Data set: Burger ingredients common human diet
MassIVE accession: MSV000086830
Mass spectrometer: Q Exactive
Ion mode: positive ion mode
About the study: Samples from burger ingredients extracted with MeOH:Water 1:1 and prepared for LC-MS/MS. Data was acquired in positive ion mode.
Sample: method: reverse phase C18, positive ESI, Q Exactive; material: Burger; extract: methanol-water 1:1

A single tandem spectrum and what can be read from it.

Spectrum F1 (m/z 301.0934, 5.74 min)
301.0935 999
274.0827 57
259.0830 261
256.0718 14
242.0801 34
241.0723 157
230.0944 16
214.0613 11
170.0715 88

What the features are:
F1 (301.0934): Ion C14H13N4O4+, likely [M+H]+ of C14H12N4O4; structure open. Confidence 0.95.
Peaks:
301.0935 C14H13N4O4+ (precursor)
274.0827 C13H12N3O4+
259.0830 C12H11N4O3+
256.0718 C13H10N3O3+
242.0801 C12H10N4O2+•
241.0723 C12H9N4O2+
214.0613 C11H8N3O2+
170.0715 C10H8N3+
